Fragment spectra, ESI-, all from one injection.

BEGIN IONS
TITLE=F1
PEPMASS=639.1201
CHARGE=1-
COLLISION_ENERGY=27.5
269.980 7
270.988 9
285.004 10
297.975 17
298.983 29
312.999 35
314.007 49
476.061 5 C21H16O13-•
477.067 30 C21H17O13-
639.120 100 C27H27O18- precursor
END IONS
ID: C27H27O18-; most likely C27H28O18 as [M-H]-. No structure assigned. Estimated probability 0.98.

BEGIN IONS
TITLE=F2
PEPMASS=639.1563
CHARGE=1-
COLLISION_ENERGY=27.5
151.004 10
178.999 5
191.056 26 C7H11O6-
243.029 5 C13H7O5-
255.030 15
271.025 27
300.027 62 C15H8O7-•
301.035 44 C15H9O7-
447.093 100 C21H19O11-
448.097 6
END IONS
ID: The ion is C28H31O17-. Class: Flavonoids. Estimated probability 0.99.

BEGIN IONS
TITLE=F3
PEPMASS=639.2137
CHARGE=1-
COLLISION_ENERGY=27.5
59.014 6 C2H3O2-
71.014 10 C3H3O2-
85.029 7 C4H5O2-
101.024 7 C4H5O3-
122.037 100 C7H6O2-•
123.045 20 C7H7O2-
161.045 14 C6H9O5-
165.056 7 C9H9O3-
309.119 6 C12H21O9-
329.087 66 C14H17O9-
END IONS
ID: Tentative composition C26H39O18-. Estimated probability 0.60.

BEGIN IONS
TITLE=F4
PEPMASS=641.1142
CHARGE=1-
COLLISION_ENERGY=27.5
125.024 75 C6H5O3-
137.024 19 C7H5O3-
161.024 41 C9H5O3-
169.014 100 C7H5O5-
192.007 17
193.014 28 C9H5O5-
234.017 17 C11H6O6-•
489.104 35 C23H21O12-
603.111 30
641.114 72 C30H25O16- precursor
END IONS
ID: C30H25O16-; most likely C30H26O16 as [M-H]-. No structure assigned. Estimated probability 0.99.

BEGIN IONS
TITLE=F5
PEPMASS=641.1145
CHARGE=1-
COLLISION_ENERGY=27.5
169.014 28 C7H5O5-
192.006 72
193.014 100 C9H5O5-
207.029 18 C10H7O5-
271.024 21
313.034 31
373.056 18 C18H13O9-
479.083 32 C21H19O13-
531.078 21
641.114 69 C30H25O16- precursor
END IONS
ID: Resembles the [M-H]- spectrum of 11-o-Galloylbergenin (COc1c(O)cc2c(c1O)C1OC(COC(=O)c3cc(O)c(O)c(O)c3)C(O)C(O)C1OC2=O, m/z 479.0831); the precursor differs by +C9H6O3. Formula C30H26O16, [M-H]-. The formula is firmer than the structure.

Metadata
Species named by the depositors: Bergenia purpurascens
MS platform: Q Exactive
Project: Reference metabolome of Bergenia purpurascens, several tissues, redundant spectra removed
